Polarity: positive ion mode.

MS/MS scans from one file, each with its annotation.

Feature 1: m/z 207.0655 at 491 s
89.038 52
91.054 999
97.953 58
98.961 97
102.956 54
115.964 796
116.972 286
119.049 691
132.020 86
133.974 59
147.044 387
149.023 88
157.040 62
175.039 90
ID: The ion is C11H11O4+. Estimated probability 1.00.
Assigned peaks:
89.038 = C7H5+
91.054 = C7H7+
119.049 = C8H7O+ (C3H4O3 lost)
147.044 = C9H7O2+ (C2H4O2 lost)
149.023 = C8H5O3+ (C3H6O lost)
175.039 = C10H7O3+ (CH4O lost)
Candidates, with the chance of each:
Sinapic acid, COc1cc(C=CC(=O)O)cc(OC)c1O as [M+H-H2O]+: 0.30
3-(4-hydroxy-3,5-dimethoxyphenyl)prop-2-ynal, COc1cc(C#CC=O)cc(OC)c1O as [M+H]+: 0.06
other: 0.64

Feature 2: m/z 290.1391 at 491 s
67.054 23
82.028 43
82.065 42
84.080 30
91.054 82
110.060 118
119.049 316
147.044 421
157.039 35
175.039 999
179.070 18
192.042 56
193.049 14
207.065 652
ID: C16H20NO4+; most likely C16H19NO4 as [M+H]+. No structure assigned. Likely class: Cinnamic acids and derivatives. Estimated probability 0.90.
Assigned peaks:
82.028 = C4H4NO+
82.065 = C5H8N+
91.054 = C7H7+
110.060 = C6H8NO+
119.049 = C8H7O+
147.044 = C9H7O2+
175.039 = C10H7O3+
207.065 = C11H11O4+ (C5H9N lost)
Candidates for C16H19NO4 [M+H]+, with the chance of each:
COc1cc(C=CC(=O)N2C=CCCC2)cc(OC)c1O (in silico): 0.16
other: 0.84

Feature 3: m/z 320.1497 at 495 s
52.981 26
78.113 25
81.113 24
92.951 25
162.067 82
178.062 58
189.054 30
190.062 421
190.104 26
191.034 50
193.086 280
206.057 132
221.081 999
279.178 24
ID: C17H21NO5, seen as [M+H]+. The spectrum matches Dihydropiplartine, COc1cc(C=CC(=O)N2CCCCC2=O)cc(OC)c1OC (MSI level 2). Stereochemistry is not determined.
Assigned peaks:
189.054 = C11H9O3+
190.062 = C11H10O3+•
193.086 = C11H13O3+ from *C=Cc1cc(OC)c(OC)c(OC)c1
206.057 = C11H10O4+•
221.081 = C12H13O4+ from *C(=O)C=Cc1cc(OC)c(OC)c(OC)c1

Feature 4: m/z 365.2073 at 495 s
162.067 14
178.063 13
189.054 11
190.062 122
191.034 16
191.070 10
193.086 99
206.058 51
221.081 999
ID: C19H29N2O5+; most likely C19H28N2O5 as [M+H]+. No structure assigned. Likely class: Cinnamic acids and derivatives. Estimated probability 0.97.
Assigned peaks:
190.062 = C11H10O3+•
193.086 = C11H13O3+
221.081 = C12H13O4+
Candidates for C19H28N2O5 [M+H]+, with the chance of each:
COc1cc(C=CC(=O)NCCCN2CCOCC2)cc(OC)c1OC (in silico): 0.20
other: 0.80

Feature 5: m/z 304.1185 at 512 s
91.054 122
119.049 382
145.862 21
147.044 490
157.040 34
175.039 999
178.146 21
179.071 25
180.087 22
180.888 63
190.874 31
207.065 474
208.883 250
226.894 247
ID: The ion is C16H18NO5+. Estimated probability 1.00.
Assigned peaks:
91.054 = C7H7+
119.049 = C8H7O+
147.044 = C9H7O2+
175.039 = C10H7O3+
207.065 = C11H11O4+ (C5H7NO lost)

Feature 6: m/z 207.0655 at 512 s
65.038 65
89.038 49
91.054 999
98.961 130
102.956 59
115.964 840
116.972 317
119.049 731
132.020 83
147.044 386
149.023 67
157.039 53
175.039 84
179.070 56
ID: The ion is C11H11O4+. Estimated probability 1.00.
Assigned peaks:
65.038 = C5H5+
89.038 = C7H5+
91.054 = C7H7+
119.049 = C8H7O+ (C3H4O3 lost)
147.044 = C9H7O2+ (C2H4O2 lost)
149.023 = C8H5O3+ (C3H6O lost)
175.039 = C10H7O3+ (CH4O lost)
179.070 = C10H11O3+ (CO lost)
Candidates, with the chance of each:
Sinapic acid, COc1cc(C=CC(=O)O)cc(OC)c1O as [M+H-H2O]+: 0.30
3-(4-hydroxy-3,5-dimethoxyphenyl)prop-2-ynal, COc1cc(C#CC=O)cc(OC)c1O as [M+H]+: 0.06
other: 0.64

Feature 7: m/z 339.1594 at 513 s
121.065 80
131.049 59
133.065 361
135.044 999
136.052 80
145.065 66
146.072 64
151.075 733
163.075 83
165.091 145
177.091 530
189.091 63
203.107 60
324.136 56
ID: The ion is C21H23O4+. Estimated probability 0.99.
Assigned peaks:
121.065 = C8H9O+
131.049 = C9H7O+
133.065 = C9H9O+
135.044 = C8H7O2+
145.065 = C10H9O+
151.075 = C9H11O2+
163.075 = C10H11O2+
165.091 = C10H13O2+
177.091 = C11H13O2+
189.091 = C12H13O2+
203.107 = C13H15O2+

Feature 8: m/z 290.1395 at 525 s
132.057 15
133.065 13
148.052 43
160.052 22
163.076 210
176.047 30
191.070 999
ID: The ion is C16H20NO4+. Estimated probability 1.00.
Assigned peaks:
163.076 = C10H11O2+
191.070 = C11H11O3+ (C5H9NO lost)

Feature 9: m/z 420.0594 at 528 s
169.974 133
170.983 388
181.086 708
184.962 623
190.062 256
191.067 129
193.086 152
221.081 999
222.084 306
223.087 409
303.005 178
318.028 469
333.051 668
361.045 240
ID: No confident match or formula.

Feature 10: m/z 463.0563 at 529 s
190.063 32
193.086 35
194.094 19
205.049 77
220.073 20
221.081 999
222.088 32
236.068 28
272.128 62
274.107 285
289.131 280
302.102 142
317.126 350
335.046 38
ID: No confident match or formula.

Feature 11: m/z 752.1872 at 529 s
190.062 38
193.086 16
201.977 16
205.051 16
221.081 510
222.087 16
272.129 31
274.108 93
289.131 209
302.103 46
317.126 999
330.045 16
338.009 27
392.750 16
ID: Unknown.

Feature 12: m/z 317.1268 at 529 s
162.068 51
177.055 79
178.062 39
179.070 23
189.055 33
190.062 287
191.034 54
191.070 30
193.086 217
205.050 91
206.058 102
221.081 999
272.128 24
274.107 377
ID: No annotation.

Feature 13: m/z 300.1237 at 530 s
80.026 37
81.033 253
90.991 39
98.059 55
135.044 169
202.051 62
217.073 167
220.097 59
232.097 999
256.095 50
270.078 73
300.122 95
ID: C17H18NO4+; most likely C17H17NO4 as [M+H]+. No structure assigned. Estimated probability 0.94.
Assigned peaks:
81.033 = C5H5O+
98.059 = C5H8NO+
135.044 = C8H7O2+
217.073 = C12H11NO3+•
220.097 = C12H14NO3+ (C5H4O lost)
232.097 = C13H14NO3+ (C4H4O lost)
300.122 = C17H18NO4+ precursor

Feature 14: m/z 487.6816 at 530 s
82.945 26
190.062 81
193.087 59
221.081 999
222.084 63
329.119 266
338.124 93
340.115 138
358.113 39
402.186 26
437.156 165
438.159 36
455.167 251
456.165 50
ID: No confident match or formula.

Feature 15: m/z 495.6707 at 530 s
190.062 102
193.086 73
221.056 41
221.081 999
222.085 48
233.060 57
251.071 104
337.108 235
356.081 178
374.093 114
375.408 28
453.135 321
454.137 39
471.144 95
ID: Unknown.

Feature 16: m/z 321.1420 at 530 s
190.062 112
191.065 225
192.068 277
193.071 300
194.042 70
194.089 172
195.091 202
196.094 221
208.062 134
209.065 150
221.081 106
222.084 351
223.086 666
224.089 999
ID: No confident match or formula.

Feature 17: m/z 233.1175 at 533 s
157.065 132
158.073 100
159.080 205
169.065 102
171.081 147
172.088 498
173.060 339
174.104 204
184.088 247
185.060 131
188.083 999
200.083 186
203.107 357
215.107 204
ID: The ion is C14H17O3+. Estimated probability 1.00.
Assigned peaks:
157.065 = C11H9O+ (C3H8O2 lost)
159.080 = C11H11O+ (C3H6O2 lost)
169.065 = C12H9O+ (C2H8O2 lost)
171.081 = C12H11O+ (C2H6O2 lost)
172.088 = C12H12O+•
173.060 = C11H9O2+ (C3H8O lost)
174.104 = C12H14O+•
184.088 = C13H12O+•
185.060 = C12H9O2+ (C2H8O lost)
188.083 = C12H12O2+•
200.083 = C13H12O2+•
203.107 = C13H15O2+ (CH2O lost)
215.107 = C14H15O2+ (H2O lost)

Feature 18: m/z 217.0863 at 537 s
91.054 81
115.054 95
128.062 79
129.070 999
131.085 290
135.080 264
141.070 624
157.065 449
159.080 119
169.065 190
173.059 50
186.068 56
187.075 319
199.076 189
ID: The ion is C13H13O3+. Estimated probability 1.00.
Assigned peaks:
91.054 = C7H7+
115.054 = C9H7+
129.070 = C10H9+ (C3H4O3 lost)
131.085 = C10H11+ (C3H2O3 lost)
135.080 = C9H11O+ (C4H2O2 lost)
141.070 = C11H9+ (C2H4O3 lost)
157.065 = C11H9O+ (C2H4O2 lost)
159.080 = C11H11O+ (C2H2O2 lost)
169.065 = C12H9O+ (CH4O2 lost)
173.059 = C11H9O2+ (C2H4O lost)
187.075 = C12H11O2+ (CH2O lost)
199.076 = C13H11O2+ (H2O lost)
Candidates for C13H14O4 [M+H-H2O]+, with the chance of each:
OCC1C(CO)C2c3cc4c(cc3C12)OCO4: 0.12
C=C1COCC1C(O)c1ccc2c(c1)OCO2: 0.07
C=C1COC(c2ccc3c(c2)OCO3)C1CO: 0.06
OC1c2cc3c(cc2CC2COCC21)OCO3 (in silico): 0.04
other: 0.71

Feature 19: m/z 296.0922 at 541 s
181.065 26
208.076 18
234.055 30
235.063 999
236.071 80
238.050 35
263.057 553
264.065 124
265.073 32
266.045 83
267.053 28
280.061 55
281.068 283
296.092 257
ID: Formula C17H13NO4, ion [M+H]+. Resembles Piperolactam D (COc1c(OC)c(O)c2c3c(cc4ccccc42)NC(=O)c13) but not peak for peak; possibly an isomer.
Assigned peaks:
234.055 = C15H8NO2+ (C2H6O2 lost)
235.063 = C15H9NO2+•
236.071 = C15H10NO2+ (C2H4O2 lost)
238.050 = C14H8NO3+ (C3H6O lost)
263.057 = C16H9NO3+•
264.065 = C16H10NO3+ (CH4O lost)
266.045 = C15H8NO4+ (C2H6 lost)
280.061 = C16H10NO4+ (CH4 lost)
281.068 = C16H11NO4+•
296.092 = C17H14NO4+ precursor

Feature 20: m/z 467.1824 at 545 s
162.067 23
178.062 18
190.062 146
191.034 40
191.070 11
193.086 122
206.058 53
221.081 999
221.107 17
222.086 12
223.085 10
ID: The ion is C25H27N2O7+. Estimated probability 0.97.
Assigned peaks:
190.062 = C11H10O3+•
193.086 = C11H13O3+
221.081 = C12H13O4+

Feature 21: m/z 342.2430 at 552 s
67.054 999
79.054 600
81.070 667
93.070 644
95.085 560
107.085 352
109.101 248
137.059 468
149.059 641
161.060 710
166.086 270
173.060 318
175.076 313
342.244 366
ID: The ion is C22H32NO2+. Estimated probability 0.99.
Assigned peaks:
67.054 = C5H7+
79.054 = C6H7+
81.070 = C6H9+
93.070 = C7H9+
95.085 = C7H11+
107.085 = C8H11+
109.101 = C8H13+
137.059 = C8H9O2+
149.059 = C9H9O2+
161.060 = C10H9O2+
166.086 = C9H12NO2+
173.060 = C11H9O2+
175.076 = C11H11O2+
342.244 = C22H32NO2+ precursor

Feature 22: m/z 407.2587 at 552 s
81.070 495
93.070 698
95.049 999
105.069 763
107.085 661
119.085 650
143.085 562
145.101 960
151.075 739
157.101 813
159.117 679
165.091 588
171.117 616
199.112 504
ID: Tentative composition C27H35O3+. Estimated probability 0.84.
Assigned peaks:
81.070 = C6H9+
93.070 = C7H9+
95.049 = C6H7O+
105.069 = C8H9+
107.085 = C8H11+
119.085 = C9H11+
143.085 = C11H11+
145.101 = C11H13+
151.075 = C9H11O2+
157.101 = C12H13+
159.117 = C12H15+
165.091 = C10H13O2+
171.117 = C13H15+
199.112 = C14H15O+

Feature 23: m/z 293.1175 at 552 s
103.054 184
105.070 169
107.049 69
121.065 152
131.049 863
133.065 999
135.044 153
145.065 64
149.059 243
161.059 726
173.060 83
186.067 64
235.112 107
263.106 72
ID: The ion is C19H17O3+. Estimated probability 0.99.
Assigned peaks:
103.054 = C8H7+
105.070 = C8H9+
107.049 = C7H7O+
121.065 = C8H9O+
131.049 = C9H7O+
133.065 = C9H9O+
135.044 = C8H7O2+
145.065 = C10H9O+
149.059 = C9H9O2+
161.059 = C10H9O2+
173.060 = C11H9O2+
235.112 = C17H15O+ (C2H2O2 lost)
263.106 = C18H15O2+ (CH2O lost)

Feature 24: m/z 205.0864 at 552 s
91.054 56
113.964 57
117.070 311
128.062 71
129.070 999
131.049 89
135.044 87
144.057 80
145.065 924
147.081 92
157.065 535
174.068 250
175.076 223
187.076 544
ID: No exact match. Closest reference: 1-[3-hydroxy-2-(2-hydroxypropan-2-yl)-2,3-dihydro-1-benzofuran-5-yl]ethanone, CC(=O)c1ccc2c(c1)C(O)C(C(C)(C)O)O2 ([M+H-H2O]+ 219.1016), shifted by -14.0157 (-CH2). That gives C12H13O3+. The formula is firmer than the structure.
Assigned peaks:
91.054 = C7H7+
117.070 = C9H9+ (C3H4O3 lost)
129.070 = C10H9+ (C2H4O3 lost)
135.044 = C8H7O2+ (C4H6O lost)
145.065 = C10H9O+ (C2H4O2 lost)
157.065 = C11H9O+ (CH4O2 lost)
174.068 = C11H10O2+•
175.076 = C11H11O2+ (CH2O lost)
187.076 = C12H11O2+ (H2O lost)

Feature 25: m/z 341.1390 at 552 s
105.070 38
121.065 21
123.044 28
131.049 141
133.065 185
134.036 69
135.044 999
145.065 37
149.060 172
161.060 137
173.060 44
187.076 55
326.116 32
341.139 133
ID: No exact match. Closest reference: Knemolic acid B, O=C(O)c1c(O)cccc1CCCCCCc1ccc2c(c1)OCO2 ([M+H-H2O]+ 325.1434), shifted by +15.9949 (+O). That gives C20H21O5+. Suggests an extra oxygen (hydroxylated or oxidized form). The link is tentative.
Assigned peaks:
105.070 = C8H9+
121.065 = C8H9O+
123.044 = C7H7O2+
131.049 = C9H7O+
133.065 = C9H9O+
135.044 = C8H7O2+
145.065 = C10H9O+
149.060 = C9H9O2+
161.060 = C10H9O2+
173.060 = C11H9O2+
187.076 = C12H11O2+
341.139 = C20H21O5+ precursor

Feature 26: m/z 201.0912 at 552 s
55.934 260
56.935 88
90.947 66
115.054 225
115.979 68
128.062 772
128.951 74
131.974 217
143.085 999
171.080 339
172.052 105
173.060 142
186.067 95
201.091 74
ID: The ion is C13H13O2+. Estimated probability 0.99.
Assigned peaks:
115.054 = C9H7+ (C4H6O2 lost)
128.062 = C10H8+•
143.085 = C11H11+ (C2H2O2 lost)
171.080 = C12H11O+ (CH2O lost)
172.052 = C11H8O2+•
173.060 = C11H9O2+ (C2H4 lost)
201.091 = C13H13O2+ precursor

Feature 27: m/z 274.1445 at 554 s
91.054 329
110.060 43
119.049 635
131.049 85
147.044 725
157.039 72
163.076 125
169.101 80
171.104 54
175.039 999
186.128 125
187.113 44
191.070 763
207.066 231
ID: Tentative composition C16H20NO3+. Estimated probability 0.89.
Assigned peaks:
91.054 = C7H7+
110.060 = C6H8NO+
119.049 = C8H7O+
131.049 = C9H7O+
147.044 = C9H7O2+
163.076 = C10H11O2+
169.101 = C13H13+
175.039 = C10H7O3+ (C6H13N lost)
186.128 = C13H16N+ (C3H4O3 lost)
191.070 = C11H11O3+ (C5H9N lost)
Candidates, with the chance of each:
COc1cc(C=CC(=O)N2CCCCC2)cc(OC)c1O as [M+H-H2O]+: 0.22
COc1ccc(C=CC(=O)N2CC=CCC2)cc1OC as [M+H]+ (in silico): 0.06
other: 0.72

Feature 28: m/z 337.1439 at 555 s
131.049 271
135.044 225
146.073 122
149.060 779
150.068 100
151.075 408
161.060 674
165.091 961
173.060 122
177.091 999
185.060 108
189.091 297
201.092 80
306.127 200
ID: The ion is C21H21O4+. Estimated probability 0.97.
Assigned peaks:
131.049 = C9H7O+
135.044 = C8H7O2+
146.073 = C10H10O+•
149.060 = C9H9O2+
151.075 = C9H11O2+
161.060 = C10H9O2+
165.091 = C10H13O2+
173.060 = C11H9O2+
177.091 = C11H13O2+
185.060 = C12H9O2+
189.091 = C12H13O2+

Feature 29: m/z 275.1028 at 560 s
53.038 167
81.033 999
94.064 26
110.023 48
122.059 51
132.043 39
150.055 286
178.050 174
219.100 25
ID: C14H15N2O4+; most likely C14H14N2O4 as [M+H]+. No structure assigned. Estimated probability 0.90.
Assigned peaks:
53.038 = C4H5+
81.033 = C5H5O+
110.023 = C5H4NO2+
122.059 = C7H8NO+
150.055 = C8H8NO2+
178.050 = C9H8NO3+ (C5H7NO lost)

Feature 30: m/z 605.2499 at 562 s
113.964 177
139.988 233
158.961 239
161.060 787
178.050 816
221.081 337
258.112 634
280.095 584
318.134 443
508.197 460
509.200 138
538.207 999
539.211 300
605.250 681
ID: C33H37N2O9+; most likely C33H36N2O9 as [M+H]+. No structure assigned. Another ion of the same compound would help confirm this. Estimated probability 0.90.
Assigned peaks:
161.060 = C10H9O2+
178.050 = C9H8NO3+
221.081 = C12H13O4+
258.112 = C15H16NO3+
318.134 = C17H20NO5+
508.197 = C28H30NO8+ (C5H7NO lost)
538.207 = C29H32NO9+ (C4H5N lost)
605.250 = C33H37N2O9+ precursor

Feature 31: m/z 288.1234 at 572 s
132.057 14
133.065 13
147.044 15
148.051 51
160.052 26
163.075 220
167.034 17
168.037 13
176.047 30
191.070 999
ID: The ion is C16H18NO4+. Estimated probability 1.00.
Assigned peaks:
163.075 = C10H11O2+
191.070 = C11H11O3+ (C5H7NO lost)

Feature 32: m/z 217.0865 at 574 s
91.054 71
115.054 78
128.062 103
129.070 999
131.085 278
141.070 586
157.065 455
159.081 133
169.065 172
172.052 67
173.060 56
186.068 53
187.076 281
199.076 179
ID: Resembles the [M+H-H2O]+ spectrum of 1-[3-hydroxy-2-(2-hydroxypropan-2-yl)-2,3-dihydro-1-benzofuran-5-yl]ethanone (CC(=O)c1ccc2c(c1)C(O)C(C(C)(C)O)O2, m/z 219.1016); the precursor differs by -H2. That gives C13H13O3+. The formula is firmer than the structure.
Assigned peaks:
91.054 = C7H7+
115.054 = C9H7+
129.070 = C10H9+ (C3H4O3 lost)
131.085 = C10H11+ (C3H2O3 lost)
141.070 = C11H9+ (C2H4O3 lost)
157.065 = C11H9O+ (C2H4O2 lost)
159.081 = C11H11O+ (C2H2O2 lost)
169.065 = C12H9O+ (CH4O2 lost)
173.060 = C11H9O2+ (C2H4O lost)
187.076 = C12H11O2+ (CH2O lost)
199.076 = C13H11O2+ (H2O lost)

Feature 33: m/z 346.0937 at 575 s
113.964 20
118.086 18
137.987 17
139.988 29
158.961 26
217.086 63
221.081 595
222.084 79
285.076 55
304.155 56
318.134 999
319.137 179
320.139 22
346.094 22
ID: Unassigned.
